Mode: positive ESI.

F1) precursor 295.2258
81.070 22 C6H9+
83.086 11 C6H11+
93.070 15 C7H9+
95.049 12 C6H7O+
95.086 23 C7H11+
97.065 10 C6H9O+
105.034 11
107.086 17 C8H11+
109.065 14 C7H9O+
109.101 22 C8H13+
119.086 9 C9H11+
121.101 20 C9H13+
123.080 20 C8H11O+
123.117 11 C9H15+
129.070 12 C10H9+
133.101 7 C10H13+
135.117 12 C10H15+
137.096 11 C9H13O+
149.133 8 C11H17+
259.112 9
277.216 75 C18H29O2+
295.226 100 C18H31O3+ (precursor)
Annotation: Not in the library, but it fragments like 8-[3-oxo-2-[(E)-pent-2-enyl]cyclopenten-1-yl]octanoic acid (CCC=CCC1=C(CCCCCCCC(=O)O)CCC1=O) offset by +2.0157 = +H2. That gives C18H30O3 ([M+H]+). The scaffold is a hypothesis. Elutes at 5.0 min.

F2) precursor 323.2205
81.070 12 C6H9+
83.086 10 C6H11+
93.070 10 C7H9+
95.086 31 C7H11+
107.085 13 C8H11+
109.101 34 C8H13+
111.081 13 C7H11O+
113.060 13 C6H9O2+
119.086 10 C9H11+
121.101 30 C9H13+
123.080 39 C8H11O+
123.117 23 C9H15+
125.096 9 C8H13O+
135.117 13 C10H15+
137.096 11 C9H13O+
149.133 9 C11H17+
177.127 12 C12H17O+
207.136 13
221.151 14
305.210 26 C19H29O3+
305.245 13
323.219 100 C19H31O4+ (precursor)
Annotation: Composition C19H31O4+; not identified further. Confidence 0.99. Elutes at 5.0 min.

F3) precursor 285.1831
85.065 100 C5H9O+
95.086 5 C7H11+
155.086 5 C12H11+
197.096 5 C14H13O+
197.132 6 C15H17+
207.117 6 C16H15+
224.120 8
225.128 70 C16H17O+
267.173 53 C19H23O+
285.185 13 C19H25O2+ (precursor)
Annotation: Composition C19H25O2+; not identified further. Confidence 1.00. Elutes at 5.0 min.

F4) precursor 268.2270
79.055 9 C6H7+
81.070 46 C6H9+
83.086 10 C6H11+
93.070 17 C7H9+
95.086 45 C7H11+
97.101 8 C7H13+
107.086 19 C8H11+
109.101 36 C8H13+
111.080 5 C7H11O+
121.101 30 C9H13+
123.117 25 C9H15+
127.112 5 C8H15O+
135.117 24 C10H15+
137.132 7 C10H17+
139.112 13 C9H15O+
149.133 15 C11H17+
205.195 32 C15H25+
215.179 9 C16H23+
223.206 8 C15H27O+
233.190 20 C16H25O+
251.201 100 C16H27O2+
268.228 24 C16H30NO2+ (precursor)
Annotation: Composition C16H30NO2+; not identified further. Confidence 0.97. Elutes at 4.9 min.

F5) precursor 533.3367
98.984 100 H4O4P+
155.047 18 C4H12O4P+
211.110 16 C8H20O4P+
267.172 12 C12H28O4P+
Annotation: Composition C24H55O8P2+; not identified further. Confidence 0.99. Elutes at 5.2 min.
Candidates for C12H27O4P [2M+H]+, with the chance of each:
  Tributyl phosphate, CCCCOP(=O)(OCCCC)OCCCC, p=30%
  Triisobutyl phosphate, CC(C)COP(=O)(OCC(C)C)OCC(C)C, p=9%
  none of these, p=61%

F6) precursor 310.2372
81.070 12 C6H9+
85.101 24 C6H13+
93.070 15 C7H9+
95.049 12 C6H7O+
95.086 12 C7H11+
107.086 17 C8H11+
109.101 13 C8H13+
113.096 26 C7H13O+
121.101 10 C9H13+
125.096 9 C8H13O+
131.086 11 C10H11+
135.117 13 C10H15+
145.102 11 C11H13+
149.096 12 C10H13O+
163.112 27 C11H15O+
165.128 23 C11H17O+
181.124 11
223.134 16 C13H19O3+
247.206 46 C17H27O+
275.200 74 C18H27O2+
292.228 24 C18H30NO2+
293.211 100 C18H29O3+
Annotation: Composition C18H32NO3+; not identified further. Confidence 0.99. Elutes at 4.9 min.

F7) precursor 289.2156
85.065 100 C5H9O+
109.101 7 C8H13+
187.112 7 C13H15O+
189.091 10 C12H13O2+
215.143 7 C15H19O+
233.092 5
271.170 5
271.206 24 C19H27O+
289.215 9 C19H29O2+ (precursor)
Annotation: Composition C19H29O2+; not identified further. Confidence 1.00. Elutes at 5.1 min.

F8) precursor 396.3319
83.086 9 C6H11+
85.101 41 C6H13+
89.060 100 C4H9O2+
133.086 62 C6H13O3+
142.939 5
151.097 8 C6H15O4+
177.112 15 C8H17O4+
229.216 6
239.149 41 C10H23O6+
355.153 30
379.306 59 C20H43O6+
Annotation: Ion C20H46NO6+, likely [M+NH4]+ of C20H42O6; structure open. Likely class: Organooxygen compounds. Confidence 0.95. Elutes at 5.1 min.
Candidates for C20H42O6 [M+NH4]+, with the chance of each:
  2-[2-[2-[2-(2-decoxyethoxy)ethoxy]ethoxy]ethoxy]ethanol, CCCCCCCCCCOCCOCCOCCOCCOCCO, p=52%
  CCCCC(C)CCCCOCCOCCOCCOCCOCCO, p=6%
  CCCCCCC(C)CCOCCOCCOCCOCCOCCO, p=5%
  CC(C)CCCCCCCOCCOCCOCCOCCOCCO, p=4%
  CCCCCC(C)CCCOCCOCCOCCOCCOCCO, p=4%
  none of these, p=29%

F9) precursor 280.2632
81.070 89 C6H9+
83.086 55 C6H11+
93.070 24 C7H9+
95.086 100 C7H11+
97.101 39 C7H13+
100.076 20 C5H10NO+
107.086 22 C8H11+
109.101 68 C8H13+
119.086 25 C9H11+
121.101 28 C9H13+
123.117 33 C9H15+
133.101 34 C10H13+
135.117 22 C10H15+
147.117 27 C11H15+
149.133 17 C11H17+
161.133 25
163.148 17 C12H19+
175.148 18
179.180 15 C13H23+
245.226 71 C18H29+
263.237 68 C18H31O+
280.263 49 C18H34NO+ (precursor)
Annotation: Composition C18H34NO+; not identified further. Confidence 0.99. Elutes at 5.1 min.

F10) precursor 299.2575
81.070 97 C6H9+
83.086 70 C6H11+
85.101 26 C6H13+
95.086 100 C7H11+
97.101 68 C7H13+
107.086 28 C8H11+
109.101 56 C8H13+
111.117 36 C8H15+
121.101 24 C9H13+
123.117 41 C9H15+
133.101 32 C10H13+
137.133 23 C10H17+
141.127 40 C9H17O+
147.117 23 C11H15+
155.143 48 C10H19O+
161.133 23 C12H17+
245.226 50 C18H29+
253.195 48
263.236 38
281.247 22 C18H33O2+
282.279 38
299.256 38 C18H35O3+ (precursor)
Annotation: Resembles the [M+H]+ spectrum of FA 18:2 (m/z 281.2475); the precursor differs by +H2O. That gives C18H35O3+. Treat the relationship as a lead only. Elutes at 5.1 min.

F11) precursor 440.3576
83.086 10 C6H11+
85.101 44 C6H13+
87.044 5 C4H7O2+
89.060 100 C4H9O2+
133.086 69 C6H13O3+
141.164 6 C10H21+
177.112 28 C8H17O4+
229.216 10 C14H29O2+
273.242 7
283.175 30 C12H27O7+
389.164 15
407.175 8
423.331 40 C22H47O7+
440.359 12 C22H50NO7+ (precursor)
Annotation: Ion C22H50NO7+, likely [M+NH4]+ of C22H46O7; structure open. Confidence 0.98. Elutes at 5.1 min.
Candidates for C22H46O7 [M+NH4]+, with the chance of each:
  CCCCCCCCCCOCCOCCOCCOCCOCCOCCO, p=45%
  CC(C)CCCCCCCOCCOCCOCCOCCOCCOCCO, p=6%
  none of these, p=49%

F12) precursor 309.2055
97.065 8 C6H9O+
109.101 11 C8H13+
111.080 30 C7H11O+
113.060 25 C6H9O2+
119.086 13 C9H11+
121.101 52 C9H13+
123.081 100 C8H11O+
125.096 16 C8H13O+
133.101 9 C10H13+
139.112 22 C9H15O+
145.102 10 C11H13+
147.117 13 C11H15+
153.091 12 C9H13O2+
159.117 21 C12H15+
163.112 37 C11H15O+
181.170 25
187.148 21 C14H19+
191.143 10 C13H19O+
215.143 9 C15H19O+
251.164 73 C15H23O3+
291.195 10 C18H27O3+
309.204 30 C18H29O4+ (precursor)
Annotation: Composition C18H29O4+; not identified further. Confidence 0.98. Elutes at 4.9 min.

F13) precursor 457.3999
88.076 3 C4H10NO+
112.076 5 C6H10NO+
116.071 39 C5H10NO2+
158.081 16 C7H12NO3+
380.316 10 C23H42NO3+
398.327 20 C23H44NO4+
457.400 100 C26H53N2O4+ (precursor)
Annotation: Composition C26H53N2O4+; not identified further. Confidence 0.99. Elutes at 5.1 min.

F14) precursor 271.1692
183.117 5 C14H15+
193.101 8 C15H13+
210.104 6
211.112 100 C15H15O+
253.159 57 C18H21O+
271.169 55 C18H23O2+ (precursor)
Annotation: Ion C18H23O2+, likely [M+H]+ of C18H22O2; structure open. Confidence 0.77. Elutes at 4.9 min.

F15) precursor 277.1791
81.070 7 C6H9+
93.070 8 C7H9+
95.086 8 C7H11+
107.086 7 C8H11+
109.101 10 C8H13+
119.086 4 C9H11+
121.101 8 C9H13+
123.080 8 C8H11O+
123.117 4 C9H15+
147.044 83 C9H7O2+
149.132 4 C11H17+
165.055 100 C9H9O3+
201.164 7 C15H21+
203.088 7
203.107 26 C13H15O2+
221.117 65 C13H17O3+
231.175 11 C16H23O+
235.169 9 C15H23O2+
241.194 16
259.170 13 C17H23O2+
259.205 19
277.182 11 C17H25O3+ (precursor)
Annotation: Composition C17H25O3+; not identified further. Confidence 1.00. Elutes at 5.1 min.

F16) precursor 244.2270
81.070 15 C6H9+
83.086 12 C6H11+
85.065 9 C5H9O+
95.086 47 C7H11+
99.081 9 C6H11O+
107.086 15 C8H11+
109.101 44 C8H13+
121.101 31 C9H13+
123.117 31 C9H15+
127.112 7 C8H15O+
135.117 28
139.112 8
149.133 36 C11H17+
151.148 56 C11H19+
191.179 100 C14H23+
209.191 4 C14H25O+
227.201 93 C14H27O2+
Annotation: Composition C14H30NO2+; not identified further. Confidence 1.00. Elutes at 4.9 min.

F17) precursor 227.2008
81.070 25 C6H9+
83.086 34 C6H11+
85.065 23 C5H9O+
90.977 8
93.070 15 C7H9+
95.086 92 C7H11+
97.101 12 C7H13+
99.081 13 C6H11O+
107.086 38 C8H11+
109.101 100 C8H13+
111.117 10 C8H15+
121.101 59 C9H13+
123.117 47 C9H15+
127.112 9 C8H15O+
135.117 59
139.112 7 C9H15O+
149.133 61 C11H17+
151.148 99 C11H19+
153.128 12 C10H17O+
186.185 50
191.179 93 C14H23+
227.201 16 C14H27O2+ (precursor)
Annotation: Ion C14H27O2+, likely [M+H]+ of C14H26O2; structure open. Confidence 0.96. Elutes at 4.9 min.

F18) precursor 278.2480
81.070 27 C6H9+
91.054 14 C7H7+
93.070 11 C7H9+
95.086 32 C7H11+
107.086 10 C8H11+
109.101 16 C8H13+
119.086 100 C9H11+
121.101 14 C9H13+
123.117 9 C9H15+
133.101 6 C10H13+
135.117 9 C10H15+
149.133 8 C11H17+
160.133 8
163.149 8 C12H19+
173.132 6
213.923 7
243.211 17 C18H27+
260.237 6 C18H30N+
261.221 26 C18H29O+
278.248 29 C18H32NO+ (precursor)
Annotation: Composition C18H32NO+; not identified further. Confidence 0.94. Elutes at 5.0 min.

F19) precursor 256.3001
144.175 19 C9H22N+
172.206 13 C11H26N+
226.109 2
256.300 100 C17H38N+ (precursor)
Annotation: Composition C17H38N+; not identified further. Confidence 1.00. Elutes at 4.9 min.

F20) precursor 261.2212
85.065 16 C5H9O+
95.086 26 C7H11+
107.086 16 C8H11+
109.065 12 C7H9O+
109.101 17 C8H13+
119.086 10 C9H11+
121.101 17 C9H13+
123.081 11 C8H11O+
133.101 11 C10H13+
135.117 10 C10H15+
147.117 16 C11H15+
149.133 13 C11H17+
159.117 10 C12H15+
161.133 12 C12H17+
163.148 14 C12H19+
173.133 22 C13H17+
177.164 28 C13H21+
187.148 25 C14H19+
203.180 35 C15H23+
217.195 10 C16H25+
243.211 73 C18H27+
261.221 100 C18H29O+ (precursor)
Annotation: Composition C18H29O+; not identified further. Confidence 1.00. Elutes at 5.0 min.

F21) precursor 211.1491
81.070 2 C6H9+
83.086 2 C6H11+
91.054 6 C7H7+
95.086 6 C7H11+
97.101 2 C7H13+
98.984 2
109.101 5 C8H13+
123.081 3
123.117 2 C9H15+
141.070 23 C11H9+
141.091 2
149.060 2
155.085 4 C12H11+
165.163 2
169.101 28 C13H13+
183.117 5 C14H15+
211.148 100 C16H19+ (precursor)
Annotation: Composition C16H19+; not identified further. Confidence 0.98. Elutes at 5.1 min.

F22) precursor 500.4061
89.060 7
118.086 9 C5H12NO2+
133.086 5
153.102 12 C8H13N2O+
154.086 90 C8H12NO2+
171.113 100 C8H15N2O2+
244.166 17 C11H22N3O3+
245.150 5 C11H21N2O4+
262.176 9 C11H24N3O4+
282.280 5 C18H36NO+
312.288 6 C19H38NO2+
340.321 8 C21H42NO2+
356.316 24 C21H42NO3+
482.397 22 C27H52N3O4+
483.379 19 C27H51N2O5+
500.406 82 C27H54N3O5+ (precursor)
Annotation: Best formula C27H53N3O5 as [M+H]+; not identified further. Elutes at 5.1 min.

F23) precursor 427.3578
81.070 43 C6H9+
85.101 22 C6H13+
89.060 65
95.086 76 C7H11+
97.065 17 C6H9O+
107.085 28 C8H11+
109.101 39 C8H13+
121.101 30 C9H13+
123.080 37 C8H11O+
123.117 43 C9H15+
133.086 41
135.117 29 C10H15+
137.133 73 C10H17+
145.102 11 C11H13+
149.133 31 C11H17+
159.117 10 C12H15+
163.148 18 C12H19+
177.113 20
205.196 19
209.153 31 C13H21O2+
409.346 59 C29H45O+
427.358 100 C29H47O2+ (precursor)
Annotation: Ion C29H47O2+, likely [M+H]+ of C29H46O2; structure open. Confidence 0.84. Elutes at 5.1 min.

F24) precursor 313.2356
81.070 9 C6H9+
83.086 4 C6H11+
93.070 6 C7H9+
95.086 10 C7H11+
99.080 5 C6H11O+
107.086 5 C8H11+
109.101 14 C8H13+
119.085 5 C9H11+
121.101 5 C9H13+
133.102 5 C10H13+
135.117 4 C10H15+
137.096 5 C9H13O+
151.112 7 C10H15O+
165.128 6 C11H17O+
277.216 50 C18H29O2+
295.226 100 C18H31O3+
313.235 46 C18H33O4+ (precursor)
Annotation: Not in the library, but it fragments like FA 18:2;O offset by +15.9949 = +O. That gives C18H32O4 ([M+H]+). The formula is firmer than the structure. Elutes at 5.1 min.

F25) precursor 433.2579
107.086 9 C8H11+
119.086 8 C9H11+
121.101 15 C9H13+
135.117 10 C10H15+
147.117 15 C11H15+
159.117 9 C12H15+
161.133 10 C12H17+
173.132 14 C13H17+
175.148 7 C13H19+
193.122 16 C12H17O2+
281.226 33 C21H29+
291.210 9 C22H27+
309.221 36 C22H29O+
327.232 100 C22H31O2+
337.216 19 C23H29O2+
341.248 47 C23H33O2+
355.227 51 C23H31O3+
369.243 17 C24H33O3+
373.238 18 C23H33O4+
387.253 75 C24H35O4+
401.232 10 C24H33O5+
415.248 84 C25H35O5+
Annotation: Composition C25H37O6+; not identified further. Confidence 0.99. Elutes at 5.1 min.

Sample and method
Sample origin: Amycolatopsis
MS platform: Q-Exactive
Preparation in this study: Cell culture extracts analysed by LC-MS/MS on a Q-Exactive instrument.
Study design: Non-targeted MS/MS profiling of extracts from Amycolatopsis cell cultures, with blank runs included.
Material: cell culture extract
Method: Q-Exactive LC-MS/MS
Project: Amycolatopsis Extracts
